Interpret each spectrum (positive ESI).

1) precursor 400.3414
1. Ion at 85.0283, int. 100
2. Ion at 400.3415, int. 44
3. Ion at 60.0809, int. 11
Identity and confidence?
Ion formula C23H46NO4+; adduct and structure open. Likely class: Fatty Acyls. RT = 422 s.
Peak formulas, by exact mass: 60.0809 C3H10N+; 85.0283 C4H5O2+; 400.3415 C23H46NO4+ (precursor)

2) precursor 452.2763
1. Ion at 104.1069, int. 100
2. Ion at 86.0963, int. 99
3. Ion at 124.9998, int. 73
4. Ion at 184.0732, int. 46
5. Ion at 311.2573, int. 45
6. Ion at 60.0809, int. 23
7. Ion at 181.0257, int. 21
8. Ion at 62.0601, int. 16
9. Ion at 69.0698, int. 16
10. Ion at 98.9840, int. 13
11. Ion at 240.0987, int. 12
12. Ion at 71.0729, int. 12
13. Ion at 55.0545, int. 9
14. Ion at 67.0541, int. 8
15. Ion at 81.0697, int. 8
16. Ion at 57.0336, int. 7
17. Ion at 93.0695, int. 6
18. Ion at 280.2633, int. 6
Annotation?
Ion formula C21H43NO7P+; adduct and structure open. RT = 423 s.
Peak formulas, by exact mass: 55.0545 C4H7+; 57.0336 C3H5O+; 60.0809 C3H10N+; 62.0601 C2H8NO+; 67.0541 C5H7+; 69.0698 C5H9+; 81.0697 C6H9+; 86.0963 C5H12N+; 93.0695 C7H9+; 98.9840 H4O4P+; 104.1069 C5H14NO+; 124.9998 C2H6O4P+; 181.0257 C5H10O5P+; 184.0732 C5H15NO4P+; 240.0987 C8H19NO5P+; 280.2633 C18H34NO+; 311.2573 C19H35O3+

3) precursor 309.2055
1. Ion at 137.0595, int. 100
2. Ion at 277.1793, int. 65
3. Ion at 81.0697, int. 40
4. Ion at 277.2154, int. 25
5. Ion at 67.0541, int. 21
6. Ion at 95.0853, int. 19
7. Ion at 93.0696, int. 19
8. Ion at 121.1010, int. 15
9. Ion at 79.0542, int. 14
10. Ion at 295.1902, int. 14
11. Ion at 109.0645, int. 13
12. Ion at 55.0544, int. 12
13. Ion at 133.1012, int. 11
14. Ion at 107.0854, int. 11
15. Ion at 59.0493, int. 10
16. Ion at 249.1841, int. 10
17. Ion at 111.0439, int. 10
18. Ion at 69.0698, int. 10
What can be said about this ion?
Ion formula C18H29O4+; adduct and structure open. RT = 413 s.
Peak formulas, by exact mass: 55.0544 C4H7+; 59.0493 C3H7O+; 67.0541 C5H7+; 69.0698 C5H9+; 79.0542 C6H7+; 81.0697 C6H9+; 93.0696 C7H9+; 95.0853 C7H11+; 107.0854 C8H11+; 109.0645 C7H9O+; 111.0439 C6H7O2+; 121.1010 C9H13+; 133.1012 C10H13+; 137.0595 C8H9O2+; 249.1841 C16H25O2+ (loss of C2H4O2); 277.1793 C17H25O3+ (loss of CH4O); 295.1902 C17H27O4+ (loss of CH2)

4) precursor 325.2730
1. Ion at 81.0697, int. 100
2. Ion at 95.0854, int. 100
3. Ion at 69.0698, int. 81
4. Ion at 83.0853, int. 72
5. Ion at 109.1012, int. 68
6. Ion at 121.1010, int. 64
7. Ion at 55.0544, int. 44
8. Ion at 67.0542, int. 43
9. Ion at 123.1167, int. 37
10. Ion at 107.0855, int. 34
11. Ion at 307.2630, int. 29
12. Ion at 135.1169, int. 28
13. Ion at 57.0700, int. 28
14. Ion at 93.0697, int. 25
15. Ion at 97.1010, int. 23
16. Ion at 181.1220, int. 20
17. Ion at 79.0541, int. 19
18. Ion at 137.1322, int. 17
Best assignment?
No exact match. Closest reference: FA 16:1 ([M+H]+ 255.2319), shifted by +70.0419 (+C4H6O). (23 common, 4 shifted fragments) Likely C20H36O3, observed as [M+H]+. The link is tentative. RT = 385 s.
Peak formulas, by exact mass: 55.0544 C4H7+; 57.0700 C4H9+; 67.0542 C5H7+; 69.0698 C5H9+; 79.0541 C6H7+; 81.0697 C6H9+; 83.0853 C6H11+; 93.0697 C7H9+; 95.0854 C7H11+; 97.1010 C7H13+; 107.0855 C8H11+; 109.1012 C8H13+; 121.1010 C9H13+; 123.1167 C9H15+; 135.1169 C10H15+; 137.1322 C10H17+; 181.1220 C11H17O2+; 307.2630 C20H35O2+ (loss of H2O)

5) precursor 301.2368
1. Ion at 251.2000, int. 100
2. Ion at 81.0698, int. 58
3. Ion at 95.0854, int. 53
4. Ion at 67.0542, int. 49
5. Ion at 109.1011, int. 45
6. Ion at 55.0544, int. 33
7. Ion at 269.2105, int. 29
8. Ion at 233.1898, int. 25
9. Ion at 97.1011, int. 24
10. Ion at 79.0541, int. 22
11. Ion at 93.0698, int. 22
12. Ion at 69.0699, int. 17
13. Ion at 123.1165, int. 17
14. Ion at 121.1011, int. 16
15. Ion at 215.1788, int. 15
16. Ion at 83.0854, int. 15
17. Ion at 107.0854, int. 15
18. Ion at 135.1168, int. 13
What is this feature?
C17H33O4+; most likely C17H32O4 as [M+H]+. No structure assigned. RT = 392 s.
Peak formulas, by exact mass: 55.0544 C4H7+; 67.0542 C5H7+; 69.0699 C5H9+; 79.0541 C6H7+; 81.0698 C6H9+; 83.0854 C6H11+; 93.0698 C7H9+; 95.0854 C7H11+; 97.1011 C7H13+; 107.0854 C8H11+; 109.1011 C8H13+; 121.1011 C9H13+; 123.1165 C9H15+; 135.1168 C10H15+; 215.1788 C16H23+ (loss of CH10O4); 233.1898 C16H25O+ (loss of CH8O3); 251.2000 C16H27O2+ (loss of CH6O2); 269.2105 C16H29O3+ (loss of CH4O)
Possible structures for C17H32O4 [M+H]+ (probability): 49% methyl 16-hydroxy-9-oxohexadecanoate, COC(=O)CCCCCCCC(=O)CCCCCCCO; 5% methyl 16-hydroxy-8-oxohexadecanoate, COC(=O)CCCCCCC(=O)CCCCCCCCO; 46% not listed

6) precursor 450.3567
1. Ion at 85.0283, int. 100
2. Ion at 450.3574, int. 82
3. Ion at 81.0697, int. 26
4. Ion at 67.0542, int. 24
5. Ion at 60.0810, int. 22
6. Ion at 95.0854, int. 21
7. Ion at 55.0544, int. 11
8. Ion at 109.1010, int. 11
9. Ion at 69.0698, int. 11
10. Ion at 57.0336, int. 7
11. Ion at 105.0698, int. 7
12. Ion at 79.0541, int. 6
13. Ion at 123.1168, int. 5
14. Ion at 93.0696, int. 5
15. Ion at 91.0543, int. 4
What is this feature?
Ion formula C27H48NO4+; adduct and structure open. Likely class: Fatty Acyls. RT = 421 s.
Peak formulas, by exact mass: 55.0544 C4H7+; 57.0336 C3H5O+; 60.0810 C3H10N+; 67.0542 C5H7+; 69.0698 C5H9+; 79.0541 C6H7+; 81.0697 C6H9+; 85.0283 C4H5O2+; 91.0543 C7H7+; 93.0696 C7H9+; 95.0854 C7H11+; 105.0698 C8H9+; 109.1010 C8H13+; 123.1168 C9H15+; 450.3574 C27H48NO4+ (precursor)

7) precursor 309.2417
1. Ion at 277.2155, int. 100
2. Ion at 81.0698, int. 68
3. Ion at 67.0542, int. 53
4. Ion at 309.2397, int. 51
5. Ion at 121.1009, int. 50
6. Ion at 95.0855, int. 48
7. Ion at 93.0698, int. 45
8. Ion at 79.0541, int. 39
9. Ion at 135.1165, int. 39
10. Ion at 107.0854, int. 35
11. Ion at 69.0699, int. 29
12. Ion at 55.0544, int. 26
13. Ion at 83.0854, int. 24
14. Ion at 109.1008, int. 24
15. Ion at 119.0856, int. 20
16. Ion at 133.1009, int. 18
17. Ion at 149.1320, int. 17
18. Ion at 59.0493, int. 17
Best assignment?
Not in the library, but it fragments like FA 18:3;O offset by +14.0157 = +CH2. 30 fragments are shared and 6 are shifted. Formula C19H32O3, [M+H]+. Reads as one more CH2 (methylated form or homolog). The formula is firmer than the structure. RT = 405 s.
Peak formulas, by exact mass: 55.0544 C4H7+; 67.0542 C5H7+; 69.0699 C5H9+; 79.0541 C6H7+; 81.0698 C6H9+; 83.0854 C6H11+; 93.0698 C7H9+; 95.0855 C7H11+; 107.0854 C8H11+; 109.1008 C8H13+; 119.0856 C9H11+; 121.1009 C9H13+; 133.1009 C10H13+; 135.1165 C10H15+; 149.1320 C11H17+; 277.2155 C18H29O2+ (loss of CH4O); 309.2397 C19H33O3+ (precursor)

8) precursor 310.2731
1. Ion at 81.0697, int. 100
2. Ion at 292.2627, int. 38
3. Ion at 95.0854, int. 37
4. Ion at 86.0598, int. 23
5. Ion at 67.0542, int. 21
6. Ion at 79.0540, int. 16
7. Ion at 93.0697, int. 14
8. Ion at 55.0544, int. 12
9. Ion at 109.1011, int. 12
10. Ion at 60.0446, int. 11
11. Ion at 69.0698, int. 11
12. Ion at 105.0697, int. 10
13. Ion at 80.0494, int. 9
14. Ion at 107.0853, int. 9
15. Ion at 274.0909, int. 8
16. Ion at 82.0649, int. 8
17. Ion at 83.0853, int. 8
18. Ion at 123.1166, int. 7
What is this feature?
Ion formula C19H36NO2+; adduct and structure open. RT = 384 s.
Peak formulas, by exact mass: 55.0544 C4H7+; 60.0446 C2H6NO+; 67.0542 C5H7+; 69.0698 C5H9+; 79.0540 C6H7+; 80.0494 C5H6N+; 81.0697 C6H9+; 82.0649 C5H8N+; 83.0853 C6H11+; 86.0598 C4H8NO+; 93.0697 C7H9+; 95.0854 C7H11+; 105.0697 C8H9+; 107.0853 C8H11+; 109.1011 C8H13+; 123.1166 C9H15+; 292.2627 C19H34NO+ (loss of H2O)

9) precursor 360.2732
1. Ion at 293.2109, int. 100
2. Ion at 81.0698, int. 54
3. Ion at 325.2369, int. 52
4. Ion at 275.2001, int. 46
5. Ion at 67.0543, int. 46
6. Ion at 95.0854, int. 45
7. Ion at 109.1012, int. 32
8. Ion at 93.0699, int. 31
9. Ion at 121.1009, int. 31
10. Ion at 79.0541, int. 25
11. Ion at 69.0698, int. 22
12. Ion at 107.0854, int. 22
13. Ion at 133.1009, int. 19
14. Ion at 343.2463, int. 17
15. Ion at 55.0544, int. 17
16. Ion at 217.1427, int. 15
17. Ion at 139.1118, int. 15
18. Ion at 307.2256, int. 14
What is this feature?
Ion formula C19H38NO5+; adduct and structure open. RT = 415 s.
Peak formulas, by exact mass: 55.0544 C4H7+; 67.0543 C5H7+; 69.0698 C5H9+; 79.0541 C6H7+; 81.0698 C6H9+; 93.0699 C7H9+; 95.0854 C7H11+; 107.0854 C8H11+; 109.1012 C8H13+; 121.1009 C9H13+; 133.1009 C10H13+; 139.1118 C9H15O+; 217.1427 C11H21O4+; 275.2001 C18H27O2+ (loss of CH11NO3); 293.2109 C18H29O3+ (loss of CH9NO2); 307.2256 C19H31O3+ (loss of 2 H2O + NH3); 325.2369 C19H33O4+ (loss of H2O + NH3); 343.2463 C19H35O5+ (loss of NH3)

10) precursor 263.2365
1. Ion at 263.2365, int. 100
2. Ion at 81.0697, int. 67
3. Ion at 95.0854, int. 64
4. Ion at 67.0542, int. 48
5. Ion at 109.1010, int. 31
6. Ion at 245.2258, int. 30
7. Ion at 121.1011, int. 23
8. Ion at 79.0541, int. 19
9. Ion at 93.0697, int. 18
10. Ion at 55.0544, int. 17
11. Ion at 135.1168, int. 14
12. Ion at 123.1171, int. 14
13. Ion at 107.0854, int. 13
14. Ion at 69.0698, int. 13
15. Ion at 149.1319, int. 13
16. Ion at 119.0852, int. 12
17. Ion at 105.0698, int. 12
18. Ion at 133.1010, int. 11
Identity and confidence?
Ion formula C18H31O+; adduct and structure open. Likely class: Fatty Acyls. RT = 417 s.
Peak formulas, by exact mass: 55.0544 C4H7+; 67.0542 C5H7+; 69.0698 C5H9+; 79.0541 C6H7+; 81.0697 C6H9+; 93.0697 C7H9+; 95.0854 C7H11+; 105.0698 C8H9+; 107.0854 C8H11+; 109.1010 C8H13+; 119.0852 C9H11+; 121.1011 C9H13+; 123.1171 C9H15+; 133.1010 C10H13+; 135.1168 C10H15+; 149.1319 C11H17+; 245.2258 C18H29+ (loss of H2O); 263.2365 C18H31O+ (precursor)

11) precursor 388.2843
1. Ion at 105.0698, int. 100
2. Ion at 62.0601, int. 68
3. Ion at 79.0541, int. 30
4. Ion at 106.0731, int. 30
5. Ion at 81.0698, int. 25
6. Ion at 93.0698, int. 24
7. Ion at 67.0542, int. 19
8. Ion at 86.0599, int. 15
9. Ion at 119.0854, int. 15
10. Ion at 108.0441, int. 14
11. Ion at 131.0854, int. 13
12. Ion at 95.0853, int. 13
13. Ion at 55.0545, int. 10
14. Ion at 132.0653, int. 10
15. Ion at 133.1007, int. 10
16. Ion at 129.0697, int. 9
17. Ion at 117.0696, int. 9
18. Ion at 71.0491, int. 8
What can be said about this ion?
Best ion formula, uncertain: C24H38NO3+. RT = 397 s.
Peak formulas, by exact mass: 55.0545 C4H7+; 62.0601 C2H8NO+; 67.0542 C5H7+; 71.0491 C4H7O+; 79.0541 C6H7+; 81.0698 C6H9+; 86.0599 C4H8NO+; 93.0698 C7H9+; 95.0853 C7H11+; 105.0698 C8H9+; 108.0441 C6H6NO+; 117.0696 C9H9+; 119.0854 C9H11+; 129.0697 C10H9+; 131.0854 C10H11+; 132.0653 C5H10NO3+; 133.1007 C10H13+

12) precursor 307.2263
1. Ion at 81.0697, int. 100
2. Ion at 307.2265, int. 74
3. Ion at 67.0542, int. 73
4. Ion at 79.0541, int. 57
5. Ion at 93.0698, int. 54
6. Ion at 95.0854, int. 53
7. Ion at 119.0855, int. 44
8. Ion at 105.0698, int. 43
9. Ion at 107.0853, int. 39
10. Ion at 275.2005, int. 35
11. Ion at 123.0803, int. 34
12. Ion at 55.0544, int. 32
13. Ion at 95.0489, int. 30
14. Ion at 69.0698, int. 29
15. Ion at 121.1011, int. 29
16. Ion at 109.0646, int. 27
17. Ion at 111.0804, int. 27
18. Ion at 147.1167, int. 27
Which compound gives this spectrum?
C19H31O3+; most likely C19H30O3 as [M+H]+. No structure assigned. RT = 406 s.
Peak formulas, by exact mass: 55.0544 C4H7+; 67.0542 C5H7+; 69.0698 C5H9+; 79.0541 C6H7+; 81.0697 C6H9+; 93.0698 C7H9+; 95.0489 C6H7O+; 95.0854 C7H11+; 105.0698 C8H9+; 107.0853 C8H11+; 109.0646 C7H9O+; 111.0804 C7H11O+; 119.0855 C9H11+; 121.1011 C9H13+; 123.0803 C8H11O+; 147.1167 C11H15+; 275.2005 C18H27O2+ (loss of CH4O); 307.2265 C19H31O3+ (precursor)

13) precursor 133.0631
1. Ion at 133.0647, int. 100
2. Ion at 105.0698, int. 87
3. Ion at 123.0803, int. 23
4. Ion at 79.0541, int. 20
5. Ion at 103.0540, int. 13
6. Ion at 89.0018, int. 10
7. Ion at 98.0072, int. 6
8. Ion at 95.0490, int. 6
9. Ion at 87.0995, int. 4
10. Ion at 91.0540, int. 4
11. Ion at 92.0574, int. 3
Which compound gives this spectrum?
C9H9O+; most likely C9H8O as [M+H]+. No structure assigned. RT = 395 s.
Peak formulas, by exact mass: 79.0541 C6H7+ (loss of C3H2O); 91.0540 C7H7+ (loss of C2H2O); 95.0490 C6H7O+ (loss of C3H2); 103.0540 C8H7+ (loss of CH2O); 105.0698 C8H9+ (loss of CO); 133.0647 C9H9O+ (precursor)

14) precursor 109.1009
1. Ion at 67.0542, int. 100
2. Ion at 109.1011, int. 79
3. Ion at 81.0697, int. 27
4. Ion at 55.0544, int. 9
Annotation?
Ion formula C8H13+; adduct and structure open. RT = 381 s.
Peak formulas, by exact mass: 55.0544 C4H7+ (loss of C4H6); 67.0542 C5H7+ (loss of C3H6); 81.0697 C6H9+ (loss of C2H4); 109.1011 C8H13+ (precursor)

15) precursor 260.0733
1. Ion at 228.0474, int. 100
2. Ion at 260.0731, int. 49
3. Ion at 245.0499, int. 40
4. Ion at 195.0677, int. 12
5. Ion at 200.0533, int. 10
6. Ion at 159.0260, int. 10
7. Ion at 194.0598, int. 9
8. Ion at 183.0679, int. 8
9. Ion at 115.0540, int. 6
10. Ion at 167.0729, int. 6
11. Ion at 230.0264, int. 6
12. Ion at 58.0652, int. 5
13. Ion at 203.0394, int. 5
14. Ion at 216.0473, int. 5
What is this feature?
C14H14NO2S+; most likely C14H13NO2S as [M+H]+. No structure assigned. RT = 400 s.
Peak formulas, by exact mass: 58.0652 C3H8N+; 115.0540 C9H7+; 159.0260 C10H7S+; 194.0598 C13H8NO+ (loss of CH6OS); 195.0677 C13H9NO+•; 200.0533 C12H10NS+ (loss of C2H4O2); 216.0473 C12H10NOS+ (loss of C2H4O); 228.0474 C13H10NOS+ (loss of CH4O); 230.0264 C12H8NO2S+ (loss of C2H6); 245.0499 C13H11NO2S+•; 260.0731 C14H14NO2S+ (precursor)
Possible structures for C14H13NO2S [M+H]+ (probability): 7% COC(=O)C1=CSC(C)c2c1[nH]c1ccccc21; 6% 3,7-dimethoxy-10H-phenothiazine, COc1ccc2c(c1)Sc1cc(OC)ccc1N2; 87% not listed

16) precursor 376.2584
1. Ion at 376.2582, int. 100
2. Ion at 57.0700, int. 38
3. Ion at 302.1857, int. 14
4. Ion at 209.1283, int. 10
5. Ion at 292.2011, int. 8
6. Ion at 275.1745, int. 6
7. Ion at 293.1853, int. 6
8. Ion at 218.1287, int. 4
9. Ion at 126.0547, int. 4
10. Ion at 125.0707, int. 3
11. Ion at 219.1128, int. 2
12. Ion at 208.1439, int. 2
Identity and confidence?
Ion formula C21H34N3O3+; adduct and structure open. RT = 382 s.
Peak formulas, by exact mass: 57.0700 C4H9+; 125.0707 C6H9N2O+; 126.0547 C6H8NO2+; 208.1439 C11H18N3O+; 209.1283 C11H17N2O2+; 218.1287 C12H16N3O+; 219.1128 C12H15N2O2+; 275.1745 C16H23N2O2+; 292.2011 C16H26N3O2+ (loss of C5H8O); 293.1853 C16H25N2O3+ (loss of C5H9N); 302.1857 C17H24N3O2+ (loss of C4H10O); 376.2582 C21H34N3O3+ (precursor)

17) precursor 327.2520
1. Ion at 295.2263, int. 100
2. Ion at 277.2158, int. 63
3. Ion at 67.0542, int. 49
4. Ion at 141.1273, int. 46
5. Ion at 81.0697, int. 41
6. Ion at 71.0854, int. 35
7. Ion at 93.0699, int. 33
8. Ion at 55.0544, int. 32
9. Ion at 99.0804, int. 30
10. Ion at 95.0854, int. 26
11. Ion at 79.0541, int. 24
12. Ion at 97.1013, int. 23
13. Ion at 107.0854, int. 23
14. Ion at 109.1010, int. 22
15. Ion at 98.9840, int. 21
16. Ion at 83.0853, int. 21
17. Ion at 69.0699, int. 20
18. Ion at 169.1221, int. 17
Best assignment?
C19H35O4+; most likely C19H34O4 as [M+H]+. No structure assigned. Likely class: Fatty Acyls. RT = 399 s.
Peak formulas, by exact mass: 55.0544 C4H7+; 67.0542 C5H7+; 69.0699 C5H9+; 71.0854 C5H11+; 79.0541 C6H7+; 81.0697 C6H9+; 83.0853 C6H11+; 93.0699 C7H9+; 95.0854 C7H11+; 97.1013 C7H13+; 99.0804 C6H11O+; 107.0854 C8H11+; 109.1010 C8H13+; 141.1273 C9H17O+; 169.1221 C10H17O2+; 277.2158 C18H29O2+ (loss of CH6O2); 295.2263 C18H31O3+ (loss of CH4O)
Possible structures for C19H34O4 [M+H]+ (probability): 12% CCCCCC(=O)CCCC(=O)CCCCCCCC(=O)OC (in silico); 88% not listed

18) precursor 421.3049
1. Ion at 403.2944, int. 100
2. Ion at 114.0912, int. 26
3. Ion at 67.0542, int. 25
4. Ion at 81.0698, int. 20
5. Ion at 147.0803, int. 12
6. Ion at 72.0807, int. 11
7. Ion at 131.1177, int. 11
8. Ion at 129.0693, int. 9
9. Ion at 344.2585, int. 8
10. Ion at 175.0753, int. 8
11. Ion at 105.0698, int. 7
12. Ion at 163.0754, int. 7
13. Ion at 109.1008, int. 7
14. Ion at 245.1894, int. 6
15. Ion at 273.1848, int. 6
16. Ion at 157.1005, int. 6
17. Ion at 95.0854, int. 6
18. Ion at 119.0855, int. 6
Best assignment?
C24H41N2O4+; most likely C24H40N2O4 as [M+H]+. No structure assigned. RT = 389 s.
Peak formulas, by exact mass: 67.0542 C5H7+; 72.0807 C4H10N+; 81.0698 C6H9+; 95.0854 C7H11+; 105.0698 C8H9+; 109.1008 C8H13+; 114.0912 C6H12NO+; 119.0855 C9H11+; 129.0693 C10H9+; 131.1177 C6H15N2O+; 147.0803 C10H11O+; 157.1005 C12H13+; 163.0754 C10H11O2+; 175.0753 C11H11O2+; 245.1894 C17H25O+; 273.1848 C18H25O2+; 344.2585 C22H34NO2+ (loss of C2H7NO2); 403.2944 C24H39N2O3+ (loss of H2O)

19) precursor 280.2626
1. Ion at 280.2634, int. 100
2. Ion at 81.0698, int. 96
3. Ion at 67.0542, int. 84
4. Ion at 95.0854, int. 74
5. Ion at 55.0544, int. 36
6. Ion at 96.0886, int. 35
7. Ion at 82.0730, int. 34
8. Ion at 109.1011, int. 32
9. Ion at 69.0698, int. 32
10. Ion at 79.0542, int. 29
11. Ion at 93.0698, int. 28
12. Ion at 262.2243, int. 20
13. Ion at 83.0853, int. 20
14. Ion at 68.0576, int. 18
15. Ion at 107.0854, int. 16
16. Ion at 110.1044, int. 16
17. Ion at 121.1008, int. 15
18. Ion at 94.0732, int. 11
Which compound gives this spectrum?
Ion formula C18H34NO+; adduct and structure open. RT = 386 s.
Peak formulas, by exact mass: 55.0544 C4H7+; 67.0542 C5H7+; 69.0698 C5H9+; 79.0542 C6H7+; 81.0698 C6H9+; 83.0853 C6H11+; 93.0698 C7H9+; 95.0854 C7H11+; 107.0854 C8H11+; 109.1011 C8H13+; 121.1008 C9H13+; 280.2634 C18H34NO+ (precursor)

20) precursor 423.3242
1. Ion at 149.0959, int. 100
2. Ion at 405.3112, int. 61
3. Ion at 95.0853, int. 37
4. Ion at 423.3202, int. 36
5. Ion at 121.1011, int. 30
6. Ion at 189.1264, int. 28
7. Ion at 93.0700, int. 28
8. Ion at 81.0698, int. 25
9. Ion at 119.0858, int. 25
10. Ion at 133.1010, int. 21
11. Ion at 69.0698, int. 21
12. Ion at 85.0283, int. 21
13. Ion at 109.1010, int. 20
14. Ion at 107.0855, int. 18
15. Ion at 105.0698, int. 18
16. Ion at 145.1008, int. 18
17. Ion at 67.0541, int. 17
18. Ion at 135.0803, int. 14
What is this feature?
Ion formula C29H43O2+; adduct and structure open. Likely class: Prenol lipids. RT = 408 s.
Peak formulas, by exact mass: 67.0541 C5H7+; 69.0698 C5H9+; 81.0698 C6H9+; 85.0283 C4H5O2+; 93.0700 C7H9+; 95.0853 C7H11+; 105.0698 C8H9+; 107.0855 C8H11+; 109.1010 C8H13+; 119.0858 C9H11+; 121.1011 C9H13+; 133.1010 C10H13+; 135.0803 C9H11O+; 145.1008 C11H13+; 149.0959 C10H13O+; 189.1264 C13H17O+; 423.3202 C29H43O2+ (precursor)

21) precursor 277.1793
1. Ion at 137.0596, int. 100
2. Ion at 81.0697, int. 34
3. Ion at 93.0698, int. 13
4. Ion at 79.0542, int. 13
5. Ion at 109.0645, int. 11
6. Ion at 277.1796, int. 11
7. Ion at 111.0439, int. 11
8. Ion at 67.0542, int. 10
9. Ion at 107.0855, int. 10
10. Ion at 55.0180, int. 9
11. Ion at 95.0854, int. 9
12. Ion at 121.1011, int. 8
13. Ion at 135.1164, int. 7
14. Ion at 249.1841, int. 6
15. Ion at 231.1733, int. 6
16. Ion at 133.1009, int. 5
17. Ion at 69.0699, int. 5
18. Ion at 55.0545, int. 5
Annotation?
Ion formula C17H25O3+; adduct and structure open. RT = 404 s.
Peak formulas, by exact mass: 55.0180 C3H3O+; 55.0545 C4H7+; 67.0542 C5H7+; 69.0699 C5H9+; 79.0542 C6H7+; 81.0697 C6H9+; 93.0698 C7H9+; 95.0854 C7H11+; 107.0855 C8H11+; 109.0645 C7H9O+; 111.0439 C6H7O2+; 121.1011 C9H13+; 133.1009 C10H13+; 135.1164 C10H15+; 137.0596 C8H9O2+; 231.1733 C16H23O+ (loss of CH2O2); 249.1841 C16H25O2+ (loss of CO); 277.1796 C17H25O3+ (precursor)

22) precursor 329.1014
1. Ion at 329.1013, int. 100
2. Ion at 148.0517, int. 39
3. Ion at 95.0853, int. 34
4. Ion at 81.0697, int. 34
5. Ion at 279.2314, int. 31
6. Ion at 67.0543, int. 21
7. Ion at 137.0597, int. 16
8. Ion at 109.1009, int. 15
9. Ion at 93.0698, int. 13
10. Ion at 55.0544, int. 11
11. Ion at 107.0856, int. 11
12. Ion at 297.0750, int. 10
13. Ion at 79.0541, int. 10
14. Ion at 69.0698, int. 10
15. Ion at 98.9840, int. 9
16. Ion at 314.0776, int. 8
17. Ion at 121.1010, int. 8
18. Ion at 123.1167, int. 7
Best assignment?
C18H17O6+; most likely C18H16O6 as [M+H]+. No structure assigned. RT = 408 s.
Peak formulas, by exact mass: 55.0544 C4H7+; 67.0543 C5H7+; 69.0698 C5H9+; 79.0541 C6H7+; 81.0697 C6H9+; 93.0698 C7H9+; 95.0853 C7H11+; 107.0856 C8H11+; 137.0597 C8H9O2+; 148.0517 C9H8O2+•; 297.0750 C17H13O5+ (loss of CH4O); 314.0776 C17H14O6+•; 329.1013 C18H17O6+ (precursor)
Possible structures for C18H16O6 [M+H]+ (probability): 8% COc1ccc(C=C2Oc3cc(OC)cc(O)c3C2=O)c(OC)c1 (in silico); 4% COc1ccc(-c2coc3cc(OC)cc(O)c3c2=O)c(OC)c1; 88% not listed

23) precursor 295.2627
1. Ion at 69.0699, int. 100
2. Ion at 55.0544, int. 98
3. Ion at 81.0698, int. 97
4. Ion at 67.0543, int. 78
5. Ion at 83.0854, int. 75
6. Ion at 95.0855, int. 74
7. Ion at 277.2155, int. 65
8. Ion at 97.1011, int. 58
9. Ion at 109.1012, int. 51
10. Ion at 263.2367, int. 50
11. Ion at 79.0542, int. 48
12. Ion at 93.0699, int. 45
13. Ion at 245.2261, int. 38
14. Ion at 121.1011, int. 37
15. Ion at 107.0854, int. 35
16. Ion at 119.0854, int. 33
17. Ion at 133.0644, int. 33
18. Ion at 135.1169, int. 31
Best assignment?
Ion formula C19H35O2+; adduct and structure open. Likely class: Fatty Acyls. RT = 417 s.
Peak formulas, by exact mass: 55.0544 C4H7+; 67.0543 C5H7+; 69.0699 C5H9+; 79.0542 C6H7+; 81.0698 C6H9+; 83.0854 C6H11+; 93.0699 C7H9+; 95.0855 C7H11+; 97.1011 C7H13+; 107.0854 C8H11+; 109.1012 C8H13+; 119.0854 C9H11+; 121.1011 C9H13+; 135.1169 C10H15+; 245.2261 C18H29+ (loss of CH6O2); 263.2367 C18H31O+ (loss of CH4O)

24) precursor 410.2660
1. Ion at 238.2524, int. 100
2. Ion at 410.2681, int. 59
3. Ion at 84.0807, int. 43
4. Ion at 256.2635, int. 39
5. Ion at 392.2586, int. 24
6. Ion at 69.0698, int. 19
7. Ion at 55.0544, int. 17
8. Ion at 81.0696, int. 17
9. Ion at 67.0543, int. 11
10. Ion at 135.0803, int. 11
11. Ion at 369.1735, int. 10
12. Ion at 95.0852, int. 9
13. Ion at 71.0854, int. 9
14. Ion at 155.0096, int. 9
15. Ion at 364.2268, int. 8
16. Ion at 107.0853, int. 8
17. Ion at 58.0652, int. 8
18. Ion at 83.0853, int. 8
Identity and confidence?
Best ion formula, uncertain: C19H41NO6P+. RT = 422 s.
Peak formulas, by exact mass: 55.0544 C4H7+; 58.0652 C3H8N+; 67.0543 C5H7+; 69.0698 C5H9+; 71.0854 C5H11+; 81.0696 C6H9+; 83.0853 C6H11+; 84.0807 C5H10N+; 95.0852 C7H11+; 107.0853 C8H11+; 135.0803 C9H11O+; 155.0096 C3H8O5P+; 238.2524 C16H32N+; 256.2635 C16H34NO+; 410.2681 C19H41NO6P+ (precursor)

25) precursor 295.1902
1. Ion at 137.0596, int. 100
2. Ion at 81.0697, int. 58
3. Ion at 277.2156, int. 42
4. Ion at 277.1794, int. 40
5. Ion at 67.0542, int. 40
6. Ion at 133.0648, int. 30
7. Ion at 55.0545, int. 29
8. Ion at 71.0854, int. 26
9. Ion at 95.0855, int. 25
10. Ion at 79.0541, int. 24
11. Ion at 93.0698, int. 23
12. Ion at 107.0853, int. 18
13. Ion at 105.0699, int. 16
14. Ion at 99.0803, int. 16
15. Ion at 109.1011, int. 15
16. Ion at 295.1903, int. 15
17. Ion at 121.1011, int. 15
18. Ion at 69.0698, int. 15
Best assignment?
Ion formula C17H27O4+; adduct and structure open. RT = 404 s.
Peak formulas, by exact mass: 55.0545 C4H7+; 67.0542 C5H7+; 69.0698 C5H9+; 71.0854 C5H11+; 79.0541 C6H7+; 81.0697 C6H9+; 93.0698 C7H9+; 95.0855 C7H11+; 99.0803 C6H11O+; 105.0699 C8H9+; 107.0853 C8H11+; 109.1011 C8H13+; 121.1011 C9H13+; 133.0648 C9H9O+; 137.0596 C8H9O2+; 277.1794 C17H25O3+ (loss of H2O); 295.1903 C17H27O4+ (precursor)

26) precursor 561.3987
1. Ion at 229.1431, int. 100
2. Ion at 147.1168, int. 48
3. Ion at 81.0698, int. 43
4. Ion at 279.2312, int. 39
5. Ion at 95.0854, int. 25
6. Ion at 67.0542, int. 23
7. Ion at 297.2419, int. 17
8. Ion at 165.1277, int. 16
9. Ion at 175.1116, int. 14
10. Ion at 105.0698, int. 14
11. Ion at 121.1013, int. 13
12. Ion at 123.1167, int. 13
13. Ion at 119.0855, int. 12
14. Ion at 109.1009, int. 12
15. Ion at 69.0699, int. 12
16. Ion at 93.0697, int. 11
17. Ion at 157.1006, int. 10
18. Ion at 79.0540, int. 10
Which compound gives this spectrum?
C30H57O9+; most likely C30H56O9 as [M+H]+. No structure assigned. RT = 382 s.
Peak formulas, by exact mass: 67.0542 C5H7+; 69.0699 C5H9+; 79.0540 C6H7+; 81.0698 C6H9+; 93.0697 C7H9+; 95.0854 C7H11+; 105.0698 C8H9+; 109.1009 C8H13+; 119.0855 C9H11+; 121.1013 C9H13+; 123.1167 C9H15+; 147.1168 C11H15+; 157.1006 C12H13+; 165.1277 C11H17O+; 175.1116 C12H15O+; 229.1431 C12H21O4+; 279.2312 C18H31O2+; 297.2419 C18H33O3+

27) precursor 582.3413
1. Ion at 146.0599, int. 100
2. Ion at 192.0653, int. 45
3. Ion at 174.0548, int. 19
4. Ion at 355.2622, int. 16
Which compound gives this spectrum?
C34H48NO7+; most likely C34H47NO7 as [M+H]+. No structure assigned. Likely class: Steroids and steroid derivatives. RT = 409 s.
Peak formulas, by exact mass: 146.0599 C9H8NO+; 174.0548 C10H8NO2+; 192.0653 C10H10NO3+; 355.2622 C24H35O2+
Possible structures for C34H47NO7 [M+H]+ (probability): 17% CC(CCC(=O)O)C1CCC2C3C(O)CC4CC(OC(=O)CC5C(=O)Nc6ccccc65)CCC4(C)C3CC(O)C12C (in silico); 83% not listed

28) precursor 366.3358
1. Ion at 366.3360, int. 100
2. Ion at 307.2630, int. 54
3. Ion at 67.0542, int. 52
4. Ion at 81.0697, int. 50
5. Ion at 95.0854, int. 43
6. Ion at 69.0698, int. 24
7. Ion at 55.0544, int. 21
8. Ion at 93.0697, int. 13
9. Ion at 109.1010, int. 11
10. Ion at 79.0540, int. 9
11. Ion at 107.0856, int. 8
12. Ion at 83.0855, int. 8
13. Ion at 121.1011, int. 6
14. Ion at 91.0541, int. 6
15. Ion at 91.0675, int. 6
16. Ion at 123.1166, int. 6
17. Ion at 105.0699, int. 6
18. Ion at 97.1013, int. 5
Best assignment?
Ion formula C23H44NO2+; adduct and structure open. RT = 420 s.
Peak formulas, by exact mass: 55.0544 C4H7+; 67.0542 C5H7+; 69.0698 C5H9+; 79.0540 C6H7+; 81.0697 C6H9+; 83.0855 C6H11+; 91.0541 C7H7+; 93.0697 C7H9+; 95.0854 C7H11+; 97.1013 C7H13+; 105.0699 C8H9+; 107.0856 C8H11+; 109.1010 C8H13+; 121.1011 C9H13+; 123.1166 C9H15+; 307.2630 C20H35O2+ (loss of C3H9N); 366.3360 C23H44NO2+ (precursor)

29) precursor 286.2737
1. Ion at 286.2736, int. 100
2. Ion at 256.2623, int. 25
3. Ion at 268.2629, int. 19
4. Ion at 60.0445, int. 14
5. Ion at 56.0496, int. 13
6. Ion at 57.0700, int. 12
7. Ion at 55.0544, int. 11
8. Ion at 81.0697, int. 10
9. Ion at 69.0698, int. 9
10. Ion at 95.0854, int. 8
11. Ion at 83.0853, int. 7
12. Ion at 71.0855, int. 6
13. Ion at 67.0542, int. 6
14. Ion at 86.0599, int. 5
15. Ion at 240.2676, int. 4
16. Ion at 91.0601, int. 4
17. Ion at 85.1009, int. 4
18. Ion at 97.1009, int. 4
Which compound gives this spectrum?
Ion formula C17H36NO2+; adduct and structure open. Likely class: Organooxygen compounds. RT = 393 s.
Peak formulas, by exact mass: 55.0544 C4H7+; 56.0496 C3H6N+; 57.0700 C4H9+; 60.0445 C2H6NO+; 67.0542 C5H7+; 69.0698 C5H9+; 71.0855 C5H11+; 81.0697 C6H9+; 83.0853 C6H11+; 85.1009 C6H13+; 86.0599 C4H8NO+; 95.0854 C7H11+; 97.1009 C7H13+; 240.2676 C16H34N+ (loss of CH2O2); 256.2623 C16H34NO+ (loss of CH2O); 268.2629 C17H34NO+ (loss of H2O); 286.2736 C17H36NO2+ (precursor)

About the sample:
Organism or sample type: Mus musculus
Mass spectrometer: Q Exactive
This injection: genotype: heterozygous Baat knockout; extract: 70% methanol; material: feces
Dataset: BAAT knockout mouse metabolome
Tags: Mouse, bile acid, BAAT
